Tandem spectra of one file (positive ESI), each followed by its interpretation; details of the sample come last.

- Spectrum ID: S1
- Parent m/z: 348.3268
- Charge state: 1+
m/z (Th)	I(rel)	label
119.0856	100.0	C9H11+
348.3266	50.1	C23H42NO+ (precursor)
228.2324	13.2	C14H30NO+
91.0543	11.6	C7H7+
117.0699	4.6	C9H9+
136.0616	2.0
Assignment: Composition C23H42NO+; not identified further. RT = 9.4 min

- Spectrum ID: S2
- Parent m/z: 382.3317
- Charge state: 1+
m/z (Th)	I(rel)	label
382.3326	100.0	C23H44NO3+ (precursor)
119.0856	22.8	C9H11+
336.2528	20.2
91.0543	16.6	C7H7+
196.1333	14.3	C11H18NO2+
364.3221	14.3	C23H42NO2+ loss of H2O
142.1227	12.2	C8H16NO+
81.0701	11.6	C6H9+
93.0699	10.1	C7H9+
95.0854	9.3	C7H11+
208.1330	7.8	C12H18NO2+
79.0545	7.5	C6H7+
140.1433	6.9	C9H18N+
107.0855	6.9	C8H11+
109.1013	6.3	C8H13+
97.1012	6.2	C7H13+
214.1437	6.0	C11H20NO3+
346.3093	5.7	C23H40NO+ loss of 2 H2O
275.1998	5.3
126.1274	5.2	C8H16N+
121.1012	4.7	C9H13+
270.2061	4.7	C15H28NO3+
95.0490	4.6	C6H7O+
125.0962	4.2	C8H13O+
271.2133	4.2
318.2436	3.7
226.1436	3.6	C12H20NO3+
83.0856	3.6	C6H11+
Assignment: Composition C23H44NO3+; not identified further. RT = 9.5 min

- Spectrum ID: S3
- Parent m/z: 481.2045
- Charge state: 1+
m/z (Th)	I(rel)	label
289.0527	100.0	C9H14NaO9+
481.2041	42.7	C22H34NaO10+ (precursor)
133.1012	10.8	C10H13+
175.1482	8.5	C13H19+
245.0633	7.4	C8H14NaO7+
119.0857	7.0	C9H11+
95.0856	6.0	C7H11+
109.1012	4.5	C8H13+
287.0376	4.3	C9H12NaO9+
81.0699	3.6
84.0810	3.3
147.1170	3.1
105.0701	3.0
93.0699	2.8
107.0856	2.3
135.1167	2.1
Assignment: Likely formula C22H34O10 ([M+Na]+, ion C22H34NaO10+). RT = 9.5 min

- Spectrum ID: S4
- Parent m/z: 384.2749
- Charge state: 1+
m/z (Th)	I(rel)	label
384.2732	100.0	C21H38NO5+ (precursor)
338.2687	79.7	C20H36NO3+ loss of CH2O2
277.2160	34.9	C18H29O2+
366.2635	27.5	C21H36NO4+ loss of H2O
95.0855	27.0	C7H11+
208.1336	24.3	C12H18NO2+
81.0700	23.5	C6H9+
320.2589	21.1	C20H34NO2+ loss of CH2O2 + H2O
109.1013	20.4	C8H13+
93.0699	20.1	C7H9+
295.2264	18.4	C18H31O3+ loss of C3H7NO2
97.1013	18.3	C7H13+
268.0704	18.2
119.0856	17.3	C9H11+
107.0855	14.5	C8H11+
91.0543	14.3	C7H7+
90.0551	13.7	C3H8NO2+
79.0545	13.5	C6H7+
125.0963	12.7	C8H13O+
83.0857	11.7	C6H11+
226.1445	10.3	C12H20NO3+
95.0490	10.1	C6H7O+
105.0699	9.0	C8H9+
137.0964	8.9	C9H13O+
121.1010	8.9	C9H13+
151.1116	8.8	C10H15O+
267.0674	8.4
173.1178	8.2	C9H17O3+
Assignment: Likely formula C21H37NO5 ([M+H]+, ion C21H38NO5+). RT = 9.7 min.
Possible structures for C21H37NO5 [M+H]+ (probability): CCCCCCCCC(=O)C(=O)CCCCCCCC(=O)NC(C)C(=O)O (in silico): 18%; other: 82%

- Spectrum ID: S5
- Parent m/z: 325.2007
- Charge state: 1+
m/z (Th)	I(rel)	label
289.1794	100.0	C18H25O3+ loss of 2 H2O
137.0961	82.8	C9H13O+
97.1012	70.1	C7H13+
125.0961	68.3	C8H13O+
307.1898	63.6	C18H27O4+ loss of H2O
81.0700	56.7	C6H9+
121.0648	55.8	C8H9O+
109.1012	54.4	C8H13+
159.0805	51.8	C11H11O+
109.0648	50.0	C7H9O+
95.0492	49.5	C6H7O+
95.0856	48.4	C7H11+
79.0544	46.5	C6H7+
93.0700	45.4	C7H9+
189.1123	42.1	C9H17O4+
107.0855	41.4	C8H11+
325.1997	39.9	C18H29O5+ (precursor)
91.0543	37.0	C7H7+
271.1692	35.0	C18H23O2+ loss of 3 H2O
83.0857	32.7	C6H11+
119.0856	32.4	C9H11+
135.0805	31.3	C9H11O+
123.0804	27.9	C8H11O+
139.0754	27.6	C8H11O2+
85.0286	26.5	C4H5O2+
107.0491	26.2	C7H7O+
261.1854	22.8	C17H25O2+ loss of CH2O2 + H2O
105.0699	21.9	C8H9+
Assignment: Likely formula C18H28O5 ([M+H]+, ion C18H29O5+). RT = 9.5 min

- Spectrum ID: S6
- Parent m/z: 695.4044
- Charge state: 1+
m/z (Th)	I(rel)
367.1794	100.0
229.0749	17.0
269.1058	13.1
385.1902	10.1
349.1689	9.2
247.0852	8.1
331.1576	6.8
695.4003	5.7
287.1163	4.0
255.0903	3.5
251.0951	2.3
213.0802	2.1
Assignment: No confident match or formula. RT = 9.7 min

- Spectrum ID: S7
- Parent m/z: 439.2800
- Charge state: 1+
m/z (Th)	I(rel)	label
130.0499	100.0	C5H8NO3+
84.0445	57.4	C4H6NO+
439.2793	45.7	C23H39N2O6+ (precursor)
147.0764	34.9	C5H11N2O3+
275.2003	26.3	C18H27O2+
95.0492	25.0	C6H7O+
358.2381	23.0	C22H32NO3+ loss of CH7NO3
376.2489	22.9	C22H34NO4+ loss of CH5NO2
81.0701	17.3	C6H9+
310.2373	14.7	C18H32NO3+
79.0544	14.2	C6H7+
107.0855	13.6	C8H11+
93.0699	13.0	C7H9+
149.0962	12.1	C10H13O+
223.1329	10.0	C13H19O3+
105.0699	9.8	C8H9+
91.0542	9.7	C7H7+
95.0855	9.6	C7H11+
119.0856	9.5	C9H11+
97.1013	8.7	C7H13+
421.2679	8.7	C23H37N2O5+ loss of H2O
163.1119	8.5	C11H15O+
145.1013	8.2	C11H13+
147.1168	8.2	C11H15+
109.1013	8.2	C8H13+
133.1011	7.0	C10H13+
293.2101	7.0	C18H29O3+
125.0961	6.8	C8H13O+
Assignment: Likely formula C23H38N2O6 ([M+H]+, ion C23H39N2O6+). RT = 9.4 min

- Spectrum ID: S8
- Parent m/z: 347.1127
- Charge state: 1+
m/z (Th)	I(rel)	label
147.0805	100.0	C10H11O+
91.0542	58.9	C7H7+
107.0492	37.1	C7H7O+
119.0856	30.7	C9H11+
173.1173	20.2
135.0440	19.9	C8H7O2+
118.0862	16.6
165.0910	13.2	C10H13O2+
243.1014	12.4	C15H15O3+
109.1012	11.7	C8H13+
145.0497	11.4	C6H9O4+
79.0544	7.7	C6H7+
135.0804	6.5	C9H11O+
81.0701	6.4	C6H9+
109.0648	5.9	C7H9O+
129.0699	5.5	C10H9+
107.0854	5.5	C8H11+
347.1139	5.4	C18H19O7+ (precursor)
155.1067	5.4
174.1202	5.4
225.0914	5.2	C15H13O2+
145.0641	5.0	C10H9O+
332.0526	4.9
95.0855	4.9	C7H11+
175.0753	4.8	C11H11O2+
157.0652	4.7	C11H9O+
329.1014	4.7	C18H17O6+ loss of H2O
301.2275	4.6
Assignment: Ion formula probably C18H19O7+. RT = 9.7 min

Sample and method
Species: Solanum lycopersicum
Mass spectrometer: Q Exactive
Preparation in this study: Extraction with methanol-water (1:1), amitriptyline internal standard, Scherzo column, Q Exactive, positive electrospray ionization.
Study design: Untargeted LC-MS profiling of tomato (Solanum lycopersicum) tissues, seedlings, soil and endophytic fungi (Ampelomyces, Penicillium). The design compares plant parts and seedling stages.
Time: 48h
Material: Seedling
Extract: methanol-water (1:1)
Method: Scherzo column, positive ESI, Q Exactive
Dataset: Tomato Endophyte Positive Mode
